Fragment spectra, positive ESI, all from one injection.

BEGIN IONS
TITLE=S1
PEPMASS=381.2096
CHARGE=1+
79.054 42 C6H7+
81.070 56 C6H9+
91.054 84 C7H7+
93.070 100 C7H9+
95.086 54 C7H11+
105.070 90 C8H9+
107.086 54 C8H11+
109.065 34 C7H9O+
117.070 43 C9H9+
119.086 70 C9H11+
121.065 68 C8H9O+
123.081 34 C8H11O+
129.070 34 C10H9+
131.086 98 C10H11+
133.065 54 C9H9O+
133.101 73
143.086 43 C11H11+
145.101 63
147.081 32 C10H11O+
157.101 60 C12H13+
159.117 36 C12H15+
171.117 44 C13H15+
END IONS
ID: The ion is best explained as C21H33O4S+. RT = 10.4 min

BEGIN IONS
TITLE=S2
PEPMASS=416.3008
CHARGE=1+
79.055 15 C6H7+
81.070 25 C6H9+
91.054 16 C7H7+
93.070 20 C7H9+
95.086 32 C7H11+
105.070 18 C8H9+
107.086 25 C8H11+
109.101 23 C8H13+
119.086 23 C9H11+
121.101 16 C9H13+
123.081 18 C8H11O+
129.070 16 C10H9+
131.086 19 C10H11+
133.101 36
143.086 15 C11H11+
149.096 100 C10H13O+
151.112 34 C10H15O+
165.055 15 C9H9O3+
171.117 17 C13H15+
183.138 22 C11H19O2+
259.097 18
335.222 33 C20H31O4+ (C2H11NO2 lost)
END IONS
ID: Ion C22H42NO6+, likely [M+NH4]+ of C22H38O6; structure open. (p = 0.93). RT = 10.4 min

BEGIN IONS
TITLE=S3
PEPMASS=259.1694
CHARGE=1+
81.070 16 C6H9+
91.054 9 C7H7+
93.070 10 C7H9+
105.070 10 C8H9+
107.086 14 C8H11+
109.101 16 C8H13+
117.070 18 C9H9+
119.086 12 C9H11+
129.018 43
129.070 10 C10H9+
131.086 22 C10H11+
143.086 19 C11H11+
145.101 15
157.101 21 C12H13+
171.117 10 C13H15+ (C4H8O2 lost)
183.117 12 C14H15+ (C3H8O2 lost)
185.133 55 C14H17+ (C3H6O2 lost)
199.112 10 C14H15O+ (C3H8O lost)
199.148 28 C15H19+ (C2H4O2 lost)
209.133 21 C16H17+ (CH6O2 lost)
227.143 30 C16H19O+ (CH4O lost)
259.170 100 precursor
END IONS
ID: Composition C17H23O2+; not identified further. (p = 1.00). RT = 10.4 min

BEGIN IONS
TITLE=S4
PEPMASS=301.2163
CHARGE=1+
107.086 43 C8H11+
109.101 34 C8H13+
119.086 7 C9H11+
133.101 16
135.117 7 C10H15+
143.086 6 C11H11+
149.096 9 C10H13O+
151.112 45 C10H15O+
157.101 10 C12H13+
171.117 14 C13H15+
173.133 7 C13H17+
185.133 10 C14H17+
197.133 6 C15H17+
199.148 12 C15H19+
215.180 8 C16H23+ (C4H6O2 lost)
240.188 9
241.160 10 C17H21O+ (C3H8O lost)
241.195 100 C18H25+ (C2H4O2 lost)
259.206 38 C18H27O+ (C2H2O lost)
265.195 7 C20H25+ (2 H2O lost)
283.206 92 C20H27O+ (H2O lost)
301.216 19 precursor
END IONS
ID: Composition C20H29O2+; not identified further. (p = 1.00). RT = 10.5 min

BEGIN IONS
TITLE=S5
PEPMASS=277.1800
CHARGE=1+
97.065 4
105.070 4 C8H9+
119.086 5 C9H11+
133.101 5
135.081 5
143.086 4 C11H11+
147.081 7 C10H11O+
157.101 4 C12H13+
161.096 45 C11H13O+
179.107 7 C11H15O2+ (C6H10O lost)
185.133 4 C14H17+ (C3H8O3 lost)
199.148 4 C15H19+ (C2H6O3 lost)
203.143 83 C14H19O+ (C3H6O2 lost)
217.159 19 C15H21O+ (C2H4O2 lost)
221.117 34 C13H17O3+ (C4H8 lost)
245.154 10
277.180 100 precursor
END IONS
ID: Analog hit: Terrecyclic Acid | C=C1C(=O)CC2C3CCC(C(=O)O)C12CC3(C)C | [M+H]+ | delta +28.0313 | +C2H4. That gives C17H24O3 ([M+H]+). The link is tentative. RT = 10.5 min

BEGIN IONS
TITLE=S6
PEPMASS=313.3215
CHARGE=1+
91.054 3 C7H7+
129.070 2
142.159 43 C9H20N+
143.086 3
157.101 3
171.117 2
172.170 58 C10H22NO+
239.143 6
271.100 3
281.190 3
313.322 100 precursor
END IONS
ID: Ion C19H41N2O+, likely [M+H]+ of C19H40N2O; structure open. (p = 0.94). RT = 10.5 min

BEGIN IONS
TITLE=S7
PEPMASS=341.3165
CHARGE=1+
142.159 37 C9H20N+
170.154 38 C10H20NO+
172.170 45 C10H22NO+
184.170 5 C11H22NO+
212.165 88 C12H22NO2+
313.322 100 C19H41N2O+ (CO lost)
341.317 12 precursor
END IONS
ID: Composition C20H41N2O2+; not identified further. (p = 1.00). RT = 10.5 min

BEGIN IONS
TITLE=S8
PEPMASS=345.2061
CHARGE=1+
79.054 65 C6H7+
81.070 78 C6H9+
91.054 84 C7H7+
93.070 89 C7H9+
95.086 76 C7H11+
105.070 92 C8H9+
107.086 58 C8H11+
109.065 71 C7H9O+
117.070 76 C9H9+
119.086 83 C9H11+
131.086 80 C10H11+
133.101 63
135.081 58 C9H11O+
145.101 75
157.101 75 C12H13+
159.117 59 C12H15+
163.076 93 C10H11O2+
183.117 59 C14H15+
205.122 98 C13H17O2+
296.173 73
313.180 100
345.206 83 precursor
END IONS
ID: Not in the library, but it fragments like 4-Androsten-11beta-ol-3,17-dione (CC12CC(O)C3C(CCC4=CC(=O)CCC43C)C1CCC2=O) offset by +42.0106 = +C2H2O. So [M+H]+ of C21H28O4. The formula is firmer than the structure. RT = 10.5 min

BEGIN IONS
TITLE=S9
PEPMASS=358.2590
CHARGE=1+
79.054 6 C6H7+
81.070 19 C6H9+
93.070 14 C7H9+
95.086 10 C7H11+
97.065 8 C6H9O+
97.101 8 C7H13+
107.086 9 C8H11+
111.117 9 C8H15+
121.101 66 C9H13+
131.086 12 C10H11+
137.060 7 C8H9O2+
139.112 87 C9H15O+
143.107 47 C8H15O2+
149.096 25 C10H13O+
167.107 10 C10H15O2+
171.138 9 C10H19O2+
199.133 11 C11H19O3+
217.144 100 C11H21O4+
239.164 16 C14H23O3+
271.191 11 C15H27O4+ (C4H9NO lost)
277.180 24 C17H25O3+ (C2H11NO2 lost)
295.191 5 C17H27O4+ (C2H9NO lost)
END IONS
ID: Composition C19H36NO5+; not identified further. (p = 0.91). RT = 10.5 min

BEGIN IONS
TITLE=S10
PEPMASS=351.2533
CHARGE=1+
81.070 6 C6H9+
93.070 9 C7H9+
95.086 5 C7H11+
107.086 8 C8H11+
109.101 4 C8H13+
119.086 4 C9H11+
121.101 18 C9H13+
135.117 4 C10H15+
147.117 6 C11H15+
149.096 26 C10H13O+
151.112 6 C10H15O+
153.127 9 C10H17O+
163.112 11 C11H15O+
165.091 6 C10H13O2+
177.127 4 C12H17O+
181.122 17 C11H17O2+
319.227 100 C20H31O3+ (CH4O lost)
351.253 13 precursor
END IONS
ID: Ion C21H35O4+, likely [M+H]+ of C21H34O4; structure open. (p = 0.75). RT = 10.5 min

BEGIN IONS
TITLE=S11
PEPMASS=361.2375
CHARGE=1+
79.054 17 C6H7+
81.070 20 C6H9+
85.065 13
91.054 27 C7H7+
93.070 20 C7H9+
95.049 17 C6H7O+
95.086 34 C7H11+
97.065 14 C6H9O+
105.070 16 C8H9+
107.086 12 C8H11+
109.065 100 C7H9O+
117.070 18 C9H9+
119.086 14 C9H11+
123.081 13 C8H11O+
129.070 12 C10H9+
131.086 20 C10H11+
135.081 25 C9H11O+
145.101 15
149.096 16
157.101 15 C12H13+
169.101 12 C13H13+
183.117 13 C14H15+
END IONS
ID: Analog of Hydrocortisone (CC12CCC(=O)C=C1CCC1C2C(O)CC2(C)C1CCC2(O)C(=O)CO); mass difference -1.9793, +CH2 -O. Formula C22H32O4, [M+H]+. The formula is firmer than the structure. RT = 10.5 min

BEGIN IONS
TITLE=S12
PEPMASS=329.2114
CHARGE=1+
79.055 22 C6H7+
81.070 26 C6H9+
91.054 21 C7H7+
93.070 24 C7H9+
95.049 19
95.086 25 C7H11+
97.065 20 C6H9O+
105.070 28 C8H9+
107.086 21 C8H11+
109.065 51 C7H9O+
117.070 20 C9H9+
119.086 21 C9H11+
131.086 23 C10H11+
135.081 23 C9H11O+
143.086 20 C11H11+
145.101 21
149.096 19 C10H13O+
157.101 19 C12H13+
165.091 54 C10H13O2+
279.174 21
297.185 40
329.212 100 precursor
END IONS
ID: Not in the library, but it fragments like Gestoden (C#CC1(O)C=CC2C3CC=C4CC(=O)CCC4C3CCC21CC) offset by +18.0106 = +H2O. That gives C21H29O3+. The scaffold is a hypothesis. RT = 10.5 min

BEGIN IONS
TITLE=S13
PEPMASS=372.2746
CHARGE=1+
81.070 7 C6H9+
84.045 33 C4H6NO+
95.086 9 C7H11+
98.060 17 C5H8NO+
109.101 6 C8H13+
116.071 57 C5H10NO2+
130.050 68 C5H8NO3+
144.066 21 C6H10NO3+
145.050 7 C6H9O4+
162.076 100 C6H12NO4+
201.031 17
202.035 12
221.133 4
291.196 26 C18H27O3+ (C2H11NO2 lost)
295.169 9
323.225 6
END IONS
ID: Ion C20H38NO5+, likely [M+H]+ of C20H37NO5; structure open. Class: Carboxylic acids and derivatives. (p = 1.00). RT = 10.5 min

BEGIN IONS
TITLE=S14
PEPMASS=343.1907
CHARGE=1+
79.054 14 C6H7+
81.070 12 C6H9+
91.054 11 C7H7+
95.086 11 C7H11+
97.065 10 C6H9O+
101.060 100 C5H9O2+
105.070 14 C8H9+
107.049 22 C7H7O+
109.065 10 C7H9O+
119.086 10 C9H11+
129.055 54 C6H9O3+
133.065 16 C9H9O+
133.101 10
145.065 13 C10H9O+
147.044 19 C9H7O2+
149.060 47 C9H9O2+
189.091 10 C12H13O2+
199.112 13 C14H15O+
215.107 31 C14H15O2+
283.170 14 C19H23O2+ (C2H4O2 lost)
311.165 40 C20H23O3+ (CH4O lost)
343.191 28 precursor
END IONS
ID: Composition C21H27O4+; not identified further. (p = 0.99). RT = 10.5 min

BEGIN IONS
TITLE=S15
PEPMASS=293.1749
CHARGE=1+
81.070 12 C6H9+
93.070 7 C7H9+
95.086 15 C7H11+
101.060 95 C5H9O2+
105.070 7 C8H9+
107.085 7 C8H11+
109.101 14 C8H13+
119.086 9 C9H11+
121.101 7 C9H13+
123.117 6 C9H15+
129.055 96 C6H9O3+
133.102 7
135.081 7 C9H11O+
137.096 9 C9H13O+
151.112 11 C10H15O+
159.117 7 C12H15+
191.107 19 C12H15O2+
219.138 17 C14H19O2+ (C3H6O2 lost)
233.154 91 C15H21O2+ (C2H4O2 lost)
233.187 6
261.149 100 C16H21O3+ (CH4O lost)
293.178 8 precursor
END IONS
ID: Ion C17H25O4+, likely [M+H]+ of C17H24O4; structure open. (p = 0.97). RT = 10.6 min.
Candidates for C17H24O4 [M+H]+, with the chance of each: COC(=O)CCCC(=O)c1cc(C(C)C)c(OC)cc1C (0.11) | methyl 5-(4-ethoxy-2,3,6-trimethylphenyl)-5-oxopentanoate, CCOc1cc(C)c(C(=O)CCCC(=O)OC)c(C)c1C (0.06) | something else (0.83)

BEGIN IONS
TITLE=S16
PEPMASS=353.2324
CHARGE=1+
81.070 9 C6H9+
95.086 39 C7H11+
105.070 5 C8H9+
123.081 35 C8H11O+
137.096 18 C9H13O+
141.091 11 C8H13O2+
151.075 9 C9H11O2+
151.112 8 C10H15O+
155.107 11 C9H15O2+
165.091 100 C10H13O2+
187.133 14 C10H19O3+
233.154 22 C15H21O2+
233.189 6 C16H25O+
235.169 76 C15H23O2+
261.185 15 C17H25O2+ (C3H8O3 lost)
289.180 19 C18H25O3+ (C2H8O2 lost)
293.211 54 C18H29O3+ (C2H4O2 lost)
321.207 13 C19H29O4+ (CH4O lost)
353.234 16 precursor
END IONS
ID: Composition C20H33O5+; not identified further. (p = 1.00). RT = 10.6 min

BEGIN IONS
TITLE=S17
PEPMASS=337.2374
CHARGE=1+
79.055 9 C6H7+
81.070 13 C6H9+
91.054 10 C7H7+
93.070 16 C7H9+
95.086 14 C7H11+
107.086 12 C8H11+
109.065 9 C7H9O+
117.070 10 C9H9+
119.086 12 C9H11+
121.101 10 C9H13+
131.086 16 C10H11+
135.117 16 C10H15+
145.101 11
151.112 11 C10H15O+
157.101 9 C12H13+
165.091 31 C10H13O2+
177.128 10 C12H17O+
263.201 100 C17H27O2+ (C3H6O2 lost)
273.186 9 C18H25O2+ (C2H8O2 lost)
305.212 9 C19H29O3+ (CH4O lost)
319.228 49 C20H31O3+ (H2O lost)
337.241 16 precursor
END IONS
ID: Composition C20H33O4+; not identified further. (p = 1.00). RT = 10.6 min

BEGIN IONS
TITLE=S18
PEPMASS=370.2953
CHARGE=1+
85.101 22 C6H13+
89.060 31
93.070 12 C7H9+
95.049 4 C6H7O+
121.065 83 C8H9O+
133.086 22
139.076 9 C8H11O2+
147.081 5 C10H11O+
165.091 63 C10H13O2+
209.117 5
227.128 100 C12H19O4+
END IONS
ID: Ion C21H40NO4+, likely [M+NH4]+ of C21H36O4; structure open. (p = 0.99). RT = 10.6 min.
Candidates for C21H36O4 [M+NH4]+, with the chance of each: CCCCCCC(C)(C)c1ccc(OCCOCCOCCO)cc1 (0.29) | something else (0.71)

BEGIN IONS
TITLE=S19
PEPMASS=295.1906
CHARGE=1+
81.070 12 C6H9+
95.085 13 C7H11+
98.984 9
101.060 83 C5H9O2+
105.070 8 C8H9+
107.086 8 C8H11+
109.101 15 C8H13+
119.086 10 C9H11+
121.101 10 C9H13+
129.055 100 C6H9O3+
133.101 9
135.117 7 C10H15+
157.101 7 C12H13+
165.092 8 C10H13O2+
179.107 70 C11H15O2+
193.123 13 C12H17O2+
221.133 14
235.149 10
235.169 86 C15H23O2+ (C2H4O2 lost)
263.143 96
263.165 99 C16H23O3+ (CH4O lost)
295.193 15 precursor
END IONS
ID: Ion C17H27O4+, likely [M+H]+ of C17H26O4; structure open. (p = 0.92). RT = 10.6 min

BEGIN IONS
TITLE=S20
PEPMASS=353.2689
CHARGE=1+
81.070 53 C6H9+
93.070 41 C7H9+
95.086 100 C7H11+
105.070 26 C8H9+
107.086 62 C8H11+
109.101 86 C8H13+
119.086 39 C9H11+
121.101 76 C9H13+
133.101 38
135.117 49 C10H15+
137.096 31 C9H13O+
137.133 42 C10H17+
149.096 26 C10H13O+
149.133 30 C11H17+
159.117 26 C12H15+
161.133 52 C12H17+
165.091 35 C10H13O2+
167.107 40 C10H15O2+
175.148 28 C13H19+
261.186 26
317.248 78 C21H33O2+ (2 H2O lost)
335.259 50 C21H35O3+ (H2O lost)
END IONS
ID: Ion C21H37O4+, likely [M+H]+ of C21H36O4; structure open. (p = 0.90). RT = 10.6 min

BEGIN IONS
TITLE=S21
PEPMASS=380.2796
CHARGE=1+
79.055 25 C6H7+
81.070 30 C6H9+
89.060 26
91.054 27 C7H7+
93.070 32 C7H9+
97.065 23 C6H9O+
105.070 26 C8H9+
107.049 40 C7H7O+
107.086 24 C8H11+
117.070 28 C9H9+
119.086 28 C9H11+
131.086 35 C10H11+
143.086 23 C11H11+
145.101 48
149.096 100 C10H13O+
157.102 25 C12H13+
159.117 30 C12H15+
169.101 33 C13H13+
183.117 26 C14H15+
187.112 36 C13H15O+
219.138 26 C14H19O2+
331.227 26 C21H31O3+ (CH7NO lost)
END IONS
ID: Ion C22H38NO4+, likely [M+NH4]+ of C22H34O4; structure open. (p = 0.96). RT = 10.7 min

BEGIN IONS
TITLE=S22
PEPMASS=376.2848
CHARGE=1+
79.054 13 C6H7+
81.070 16 C6H9+
91.054 16 C7H7+
93.070 17 C7H9+
97.065 100 C6H9O+
105.070 11 C8H9+
107.086 9 C8H11+
117.070 18 C9H9+
119.086 12 C9H11+
131.086 13 C10H11+
133.101 10
143.086 10 C11H11+
145.101 17
149.096 16 C10H13O+
159.117 9 C12H15+
161.096 18 C11H13O+
169.101 26 C13H13+
187.112 23 C13H15O+
215.143 9 C15H19O+
219.138 15 C14H19O2+
299.201 11 C20H27O2+ (C3H11NO lost)
331.227 11 C21H31O3+ (C2H7N lost)
END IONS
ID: Composition C23H38NO3+; not identified further. (p = 0.99). RT = 10.7 min

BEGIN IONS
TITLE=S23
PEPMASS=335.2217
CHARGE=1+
81.070 18 C6H9+
93.070 18 C7H9+
95.086 14 C7H11+
107.086 21 C8H11+
109.065 11 C7H9O+
109.101 9 C8H13+
119.086 14 C9H11+
121.101 11 C9H13+
133.101 17
135.080 22 C9H11O+
137.096 14 C9H13O+
145.101 12
147.080 9 C10H11O+
149.096 24 C10H13O+
159.117 9 C12H15+
161.096 12 C11H13O+
173.096 13 C12H13O+
175.112 15 C12H15O+
179.107 17 C11H15O2+
271.170 11 C18H23O2+ (C2H8O2 lost)
303.196 48 C19H27O3+ (CH4O lost)
335.222 100 precursor
END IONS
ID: Composition C20H31O4+; not identified further. (p = 1.00). RT = 10.7 min

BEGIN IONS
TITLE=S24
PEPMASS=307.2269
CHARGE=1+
79.055 23 C6H7+
81.070 36 C6H9+
91.054 28 C7H7+
93.070 33 C7H9+
95.086 27 C7H11+
97.065 100 C6H9O+
105.070 30 C8H9+
107.086 32 C8H11+
109.065 30 C7H9O+
109.101 22 C8H13+
119.086 32 C9H11+
121.101 23 C9H13+
131.086 17 C10H11+
133.101 40
145.101 25
147.117 29 C11H15+
149.096 29 C10H13O+
159.117 18 C12H15+
163.112 18 C11H15O+
219.175 15 C15H23O+ (C4H8O2 lost)
275.201 90 C18H27O2+ (CH4O lost)
307.231 39 precursor
END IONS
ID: Composition C19H31O3+; not identified further. (p = 1.00). RT = 10.7 min

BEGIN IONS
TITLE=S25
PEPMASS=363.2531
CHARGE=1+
81.070 10 C6H9+
89.060 41
91.054 12 C7H7+
93.070 17 C7H9+
105.070 12 C8H9+
107.086 10 C8H11+
119.086 14 C9H11+
121.102 11 C9H13+
131.086 16 C10H11+
133.087 17
133.101 100
135.080 9 C9H11O+
143.086 9 C11H11+
145.101 14
147.080 9 C10H11O+
157.101 9 C12H13+
159.117 8 C12H15+
169.101 8 C13H13+
171.117 12 C13H15+
195.123 20
345.245 13
363.256 22 precursor
END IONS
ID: Ion C22H35O4+, likely [M+H]+ of C22H34O4; structure open. (p = 0.95). RT = 10.7 min

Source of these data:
Source given for the study: Ocean Environmental Samples
Mass spectrometer: Q Exactive
Method: Q Exactive
Data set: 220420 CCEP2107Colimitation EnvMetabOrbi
Tags: Ocean
